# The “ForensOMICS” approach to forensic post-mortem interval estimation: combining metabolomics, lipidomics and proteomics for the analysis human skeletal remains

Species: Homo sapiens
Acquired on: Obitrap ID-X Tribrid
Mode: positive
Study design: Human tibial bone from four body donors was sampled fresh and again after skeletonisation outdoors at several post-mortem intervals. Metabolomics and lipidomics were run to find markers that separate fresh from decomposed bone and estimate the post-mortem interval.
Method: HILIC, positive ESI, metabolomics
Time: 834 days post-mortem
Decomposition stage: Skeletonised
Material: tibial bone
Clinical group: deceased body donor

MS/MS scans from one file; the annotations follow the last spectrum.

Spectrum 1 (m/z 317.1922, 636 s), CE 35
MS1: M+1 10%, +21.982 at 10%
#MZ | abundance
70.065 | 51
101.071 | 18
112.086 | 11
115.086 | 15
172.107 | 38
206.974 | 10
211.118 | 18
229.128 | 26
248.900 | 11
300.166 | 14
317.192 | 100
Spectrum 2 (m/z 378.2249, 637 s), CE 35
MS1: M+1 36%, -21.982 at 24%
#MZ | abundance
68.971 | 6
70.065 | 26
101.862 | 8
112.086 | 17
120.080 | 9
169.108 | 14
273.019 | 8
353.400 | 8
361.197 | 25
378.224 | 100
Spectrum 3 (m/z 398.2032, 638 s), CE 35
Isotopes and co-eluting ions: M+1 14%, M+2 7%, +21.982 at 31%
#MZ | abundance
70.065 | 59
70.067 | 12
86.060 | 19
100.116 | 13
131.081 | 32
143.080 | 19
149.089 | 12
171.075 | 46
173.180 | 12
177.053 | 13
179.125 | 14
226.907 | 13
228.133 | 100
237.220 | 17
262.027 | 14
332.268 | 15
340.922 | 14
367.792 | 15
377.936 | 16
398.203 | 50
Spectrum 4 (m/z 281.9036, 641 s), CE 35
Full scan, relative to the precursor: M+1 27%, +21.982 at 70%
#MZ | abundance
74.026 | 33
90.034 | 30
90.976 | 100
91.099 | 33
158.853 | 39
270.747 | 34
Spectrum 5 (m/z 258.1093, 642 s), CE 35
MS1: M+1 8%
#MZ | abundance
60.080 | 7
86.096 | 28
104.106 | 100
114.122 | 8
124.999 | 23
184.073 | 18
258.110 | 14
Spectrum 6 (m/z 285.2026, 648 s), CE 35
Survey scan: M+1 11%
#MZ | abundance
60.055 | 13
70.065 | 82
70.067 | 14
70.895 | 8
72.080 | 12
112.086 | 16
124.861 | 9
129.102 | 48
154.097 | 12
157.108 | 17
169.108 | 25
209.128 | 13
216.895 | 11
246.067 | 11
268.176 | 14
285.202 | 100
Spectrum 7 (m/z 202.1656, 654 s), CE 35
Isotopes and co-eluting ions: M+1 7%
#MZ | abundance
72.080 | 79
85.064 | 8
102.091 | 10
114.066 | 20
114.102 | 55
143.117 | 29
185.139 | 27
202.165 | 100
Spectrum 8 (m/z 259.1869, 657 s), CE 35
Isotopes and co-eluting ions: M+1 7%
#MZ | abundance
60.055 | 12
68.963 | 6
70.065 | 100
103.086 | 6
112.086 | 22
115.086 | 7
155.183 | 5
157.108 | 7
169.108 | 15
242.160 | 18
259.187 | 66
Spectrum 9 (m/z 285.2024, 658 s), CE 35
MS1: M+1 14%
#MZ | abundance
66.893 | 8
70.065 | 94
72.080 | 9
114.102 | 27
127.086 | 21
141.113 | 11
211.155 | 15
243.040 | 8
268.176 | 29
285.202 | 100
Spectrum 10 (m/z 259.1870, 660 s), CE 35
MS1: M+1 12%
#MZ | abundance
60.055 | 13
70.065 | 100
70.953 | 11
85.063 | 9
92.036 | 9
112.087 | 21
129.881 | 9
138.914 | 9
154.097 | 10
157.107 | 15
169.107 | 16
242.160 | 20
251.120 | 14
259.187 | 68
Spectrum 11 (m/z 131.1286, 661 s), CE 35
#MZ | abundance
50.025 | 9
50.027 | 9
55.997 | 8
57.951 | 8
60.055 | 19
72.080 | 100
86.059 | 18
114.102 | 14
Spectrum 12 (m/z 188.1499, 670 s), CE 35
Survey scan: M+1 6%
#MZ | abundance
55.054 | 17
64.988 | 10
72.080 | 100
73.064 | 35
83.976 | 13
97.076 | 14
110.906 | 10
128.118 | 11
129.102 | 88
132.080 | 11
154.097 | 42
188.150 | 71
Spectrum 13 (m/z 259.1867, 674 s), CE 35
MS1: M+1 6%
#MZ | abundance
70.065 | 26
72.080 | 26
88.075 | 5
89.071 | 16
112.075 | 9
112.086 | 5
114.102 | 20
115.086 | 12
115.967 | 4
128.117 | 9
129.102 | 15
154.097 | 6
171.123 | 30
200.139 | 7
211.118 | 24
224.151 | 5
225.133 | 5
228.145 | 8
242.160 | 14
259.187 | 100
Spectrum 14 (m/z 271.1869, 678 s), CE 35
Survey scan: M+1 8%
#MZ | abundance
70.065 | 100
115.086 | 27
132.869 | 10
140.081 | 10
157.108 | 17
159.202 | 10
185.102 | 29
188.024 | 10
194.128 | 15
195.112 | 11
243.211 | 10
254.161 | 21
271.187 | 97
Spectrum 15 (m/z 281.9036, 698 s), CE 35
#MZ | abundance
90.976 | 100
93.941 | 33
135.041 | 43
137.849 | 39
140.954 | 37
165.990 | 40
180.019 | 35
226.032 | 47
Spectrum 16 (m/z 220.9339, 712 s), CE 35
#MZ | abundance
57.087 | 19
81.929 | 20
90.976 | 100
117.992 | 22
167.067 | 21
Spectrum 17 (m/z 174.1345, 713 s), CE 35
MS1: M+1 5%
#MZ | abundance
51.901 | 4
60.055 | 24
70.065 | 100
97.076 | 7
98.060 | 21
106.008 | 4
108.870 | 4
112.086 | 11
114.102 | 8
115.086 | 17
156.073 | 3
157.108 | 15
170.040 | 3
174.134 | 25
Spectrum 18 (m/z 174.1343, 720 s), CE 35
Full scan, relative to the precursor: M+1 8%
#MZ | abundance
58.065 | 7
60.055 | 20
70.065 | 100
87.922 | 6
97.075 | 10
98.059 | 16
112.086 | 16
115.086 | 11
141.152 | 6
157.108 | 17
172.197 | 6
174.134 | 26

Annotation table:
1 (317.1922): C12H25N6O4+; most likely C12H24N6O4 as [M+H]+. No structure assigned. Class: Polypeptides.
Assigned peaks: m/z 70.065 C4H8N+; m/z 101.071 C4H9N2O+; m/z 112.086 C5H10N3+; m/z 115.086 C5H11N2O+; m/z 172.107 C7H14N3O2+ loss of C5H11N3O2; m/z 211.118 C9H15N4O2+ loss of C3H10N2O2; m/z 229.128 C9H17N4O3+ loss of C3H8N2O; m/z 300.166 C12H22N5O4+ loss of NH3; m/z 317.192 C12H25N6O4+ precursor
2 (378.2249): C17H28N7O3+; most likely C17H27N7O3 as [M+H]+. No structure assigned.
Chance of each structure for C17H27N7O3 [M+H]+: N=C(N)NCCCC(N)C(=O)NCC(=O)NC(Cc1ccccc1)C(N)=O (in silico), p=0.14; other, p=0.86
Assigned peaks: m/z 70.065 C4H8N+; m/z 112.086 C5H10N3+; m/z 120.080 C8H10N+; m/z 169.108 C7H13N4O+; m/z 361.197 C17H25N6O3+ loss of NH3; m/z 378.224 C17H28N7O3+ precursor
3 (398.2032): C17H28N5O6+; most likely C17H27N5O6 as [M+H]+. No structure assigned. Class: Carboxylic acids and derivatives. Confidence 0.92.
Assigned peaks: m/z 70.065 C4H8N+; m/z 86.060 C4H8NO+; m/z 131.081 C5H11N2O2+; m/z 143.080 C6H11N2O2+; m/z 171.075 C7H11N2O3+; m/z 177.053 C10H9O3+; m/z 228.133 C10H18N3O3+ loss of C7H10N2O3; m/z 398.203 C17H28N5O6+ precursor
4 (281.9036): Not annotated.
5 (258.1093): Level 2: Glycero-3-phosphocholine | C8H21NO6P | [M]+ | C[N+](C)(C)CCOP(=O)(O)OCC(O)CO. Class: Lipids and lipid-like molecules > Glycerophospholipids.
Assigned peaks: m/z 60.080 C3H10N+ loss of C5H11O6P; m/z 86.096 C5H12N+ loss of C3H9O6P; m/z 104.106 C5H14NO+ loss of C3H7O5P; m/z 124.999 C2H6O4P+ loss of C6H15NO2; m/z 184.073 C5H15NO4P+ loss of C3H6O2; m/z 258.110 C8H21NO6P+ precursor
6 (285.2026): C12H25N6O2+; most likely C12H24N6O2 as [M+H]+. No structure assigned. Class: Carboxylic acids and derivatives. Confidence 0.96.
Chance of each structure for C12H24N6O2 [M+H]+: NC(N)=NCCCC(N)C(=O)NCC(=O)N1CCCC1 (in silico), p=0.22; other, p=0.78
Assigned peaks: m/z 70.065 C4H8N+; m/z 72.080 C4H10N+; m/z 112.086 C5H10N3+ loss of C7H15N3O2; m/z 129.102 C6H13N2O+ loss of C6H12N4O; m/z 154.097 C7H12N3O+ loss of C5H13N3O; m/z 157.108 C6H13N4O+ loss of C6H12N2O; m/z 169.108 C7H13N4O+ loss of C5H12N2O; m/z 268.176 C12H22N5O2+ loss of NH3; m/z 285.202 C12H25N6O2+ precursor
7 (202.1656): C8H20N5O+; most likely C8H19N5O as [M+H]+. No structure assigned. Class: Carboxylic acids and derivatives. Confidence 0.97.
Chance of each structure for C8H19N5O [M+H]+: N=C(N)NCCCCNC(=O)CCN (in silico), p=0.06; 2-amino-N-[4-(diaminomethylideneamino)butyl]propanamide, CC(N)C(=O)NCCCCN=C(N)N (in silico), p=0.04; CNCC(=O)NCCCCNC(=N)N (in silico), p=0.04; other, p=0.86
Assigned peaks: m/z 72.080 C4H10N+ loss of C4H10N4O; m/z 85.064 C5H9O+ loss of C3H11N5; m/z 102.091 C5H12NO+ loss of C3H8N4; m/z 114.066 C4H8N3O+ loss of C4H12N2; m/z 114.102 C5H12N3+ loss of C3H8N2O; m/z 143.117 C7H15N2O+ loss of CH5N3; m/z 185.139 C8H17N4O+ loss of NH3; m/z 202.165 C8H20N5O+ precursor
8 (259.1869): C10H23N6O2+; most likely C10H22N6O2 as [M+H]+. No structure assigned. Class: Carboxylic acids and derivatives. Confidence 0.99.
Chance of each structure for C10H22N6O2 [M+H]+: CCNC(=O)CNC(=O)C(N)CCCN=C(N)N (in silico), p=0.10; other, p=0.90
Assigned peaks: m/z 70.065 C4H8N+ loss of C6H15N5O2; m/z 103.086 C4H11N2O+ loss of C6H12N4O; m/z 112.086 C5H10N3+ loss of C5H13N3O2; m/z 115.086 C5H11N2O+ loss of C5H12N4O; m/z 157.108 C6H13N4O+ loss of C4H10N2O; m/z 169.108 C7H13N4O+ loss of C3H10N2O; m/z 242.160 C10H20N5O2+ loss of NH3; m/z 259.187 C10H23N6O2+ precursor
9 (285.2024): C12H25N6O2+; most likely C12H24N6O2 as [M+H]+. No structure assigned. Class: Carboxylic acids and derivatives.
Chance of each structure for C12H24N6O2 [M+H]+: N=C(N)NCCCCNC(=O)C1CCCN1C(=O)CN (in silico), p=0.22; other, p=0.78
Assigned peaks: m/z 70.065 C4H8N+; m/z 72.080 C4H10N+; m/z 114.102 C5H12N3+ loss of C7H13N3O2; m/z 127.086 C6H11N2O+ loss of C6H14N4O; m/z 141.113 C6H13N4+ loss of C6H12N2O2; m/z 211.155 C10H19N4O+ loss of C2H6N2O; m/z 268.176 C12H22N5O2+ loss of NH3; m/z 285.202 C12H25N6O2+ precursor
10 (259.1870): C10H23N6O2+; most likely C10H22N6O2 as [M+H]+. No structure assigned. Class: Carboxylic acids and derivatives.
Chance of each structure for C10H22N6O2 [M+H]+: CCNC(=O)CNC(=O)C(N)CCCN=C(N)N (in silico), p=0.10; other, p=0.90
Assigned peaks: m/z 70.065 C4H8N+ loss of C6H15N5O2; m/z 112.087 C5H10N3+ loss of C5H13N3O2; m/z 154.097 C7H12N3O+ loss of C3H11N3O; m/z 157.107 C6H13N4O+ loss of C4H10N2O; m/z 169.107 C7H13N4O+ loss of C3H10N2O; m/z 242.160 C10H20N5O2+ loss of NH3; m/z 259.187 C10H23N6O2+ precursor
11 (131.1286): Agmatine, N=C(N)NCCCCN; C5H14N4, [M+H]+. No standard was run. Class: Organonitrogen compounds. Confidence 0.91.
Chance of each structure for C5H14N4 [M+H]+: Agmatine, N=C(N)NCCCCN, p=0.91; other, p=0.09
Assigned peaks: m/z 72.080 C4H10N+ loss of CH5N3; m/z 114.102 C5H12N3+ loss of NH3
12 (188.1499): C7H18N5O+; most likely C7H17N5O as [M+H]+. No structure assigned. Class: Carboxylic acids and derivatives.
Chance of each structure for C7H17N5O [M+H]+: N=C(N)NCCCCNC(=O)CN (in silico), p=0.12; N=C(N)NCC(=O)NCCCCN (in silico), p=0.10; other, p=0.78
Assigned peaks: m/z 55.054 C4H7+ loss of C3H11N5O; m/z 72.080 C4H10N+ loss of C3H8N4O; m/z 73.064 C4H9O+ loss of C3H9N5; m/z 97.076 C5H9N2+ loss of C2H9N3O; m/z 128.118 C6H14N3+ loss of CH4N2O; m/z 129.102 C6H13N2O+ loss of CH5N3; m/z 188.150 C7H18N5O+ precursor
13 (259.1867): C10H23N6O2+; most likely C10H22N6O2 as [M+H]+. No structure assigned. Class: Carboxylic acids and derivatives.
Assigned peaks: m/z 70.065 C4H8N+ loss of C6H15N5O2; m/z 72.080 C4H10N+ loss of C6H13N5O2; m/z 88.075 C4H10NO+ loss of C6H13N5O; m/z 89.071 C3H9N2O+ loss of C7H14N4O; m/z 112.075 C6H10NO+ loss of C4H13N5O; m/z 112.086 C5H10N3+ loss of C5H13N3O2; m/z 114.102 C5H12N3+ loss of C5H11N3O2; m/z 115.086 C5H11N2O+ loss of C5H12N4O; m/z 128.117 C6H14N3+ loss of C4H9N3O2; m/z 129.102 C6H13N2O+ loss of C4H10N4O; m/z 154.097 C7H12N3O+ loss of C3H11N3O; m/z 171.123 C7H15N4O+ loss of C3H8N2O; m/z 200.139 C9H18N3O2+ loss of CH5N3; m/z 228.145 C9H18N5O2+ loss of CH5N; m/z 242.160 C10H20N5O2+ loss of NH3; m/z 259.187 C10H23N6O2+ precursor
14 (271.1869): C11H23N6O2+; most likely C11H22N6O2 as [M+H]+. No structure assigned. Class: Carboxylic acids and derivatives.
Chance of each structure for C11H22N6O2 [M+H]+: NC(N)=NCCCC(N)C(=O)NC(=O)C1CCCN1 (in silico), p=0.06; N=C(N)NCCCC(NC(=O)C1CCCN1)C(N)=O (in silico), p=0.05; other, p=0.89
Assigned peaks: m/z 70.065 C4H8N+; m/z 115.086 C5H11N2O+ loss of C6H12N4O; m/z 140.081 C6H10N3O+ loss of C5H13N3O; m/z 157.108 C6H13N4O+ loss of C5H10N2O; m/z 185.102 C7H13N4O2+ loss of C4H10N2; m/z 194.128 C10H16N3O+ loss of CH7N3O; m/z 254.161 C11H20N5O2+ loss of NH3; m/z 271.187 C11H23N6O2+ precursor
15 (281.9036): Unknown.
16 (220.9339): Unknown.
17 (174.1345): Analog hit: Arginine | N=C(N)NCCCC(N)C(=O)O | [M+H]+ | delta -0.9840 | +HN -O. 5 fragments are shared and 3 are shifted. Formula C6H15N5O, [M+H]+. The scaffold is a hypothesis.
Assigned peaks: m/z 70.065 C4H8N+ loss of C2H8N4O; m/z 97.076 C5H9N2+ loss of CH7N3O; m/z 112.086 C5H10N3+ loss of CH6N2O; m/z 114.102 C5H12N3+ loss of CH4N2O; m/z 115.086 C5H11N2O+ loss of CH5N3; m/z 157.108 C6H13N4O+ loss of NH3; m/z 174.134 C6H16N5O+ precursor
18 (174.1343): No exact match. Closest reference: Arginine, N=C(N)NCCCC(N)C(=O)O ([M+H]+ 175.1190), shifted by -0.9840 (+HN -O). 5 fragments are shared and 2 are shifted. Formula C6H15N5O, [M+H]+. Treat the relationship as a lead only.
Assigned peaks: m/z 70.065 C4H8N+ loss of C2H8N4O; m/z 97.075 C5H9N2+ loss of CH7N3O; m/z 112.086 C5H10N3+ loss of CH6N2O; m/z 115.086 C5H11N2O+ loss of CH5N3; m/z 157.108 C6H13N4O+ loss of NH3; m/z 174.134 C6H16N5O+ precursor
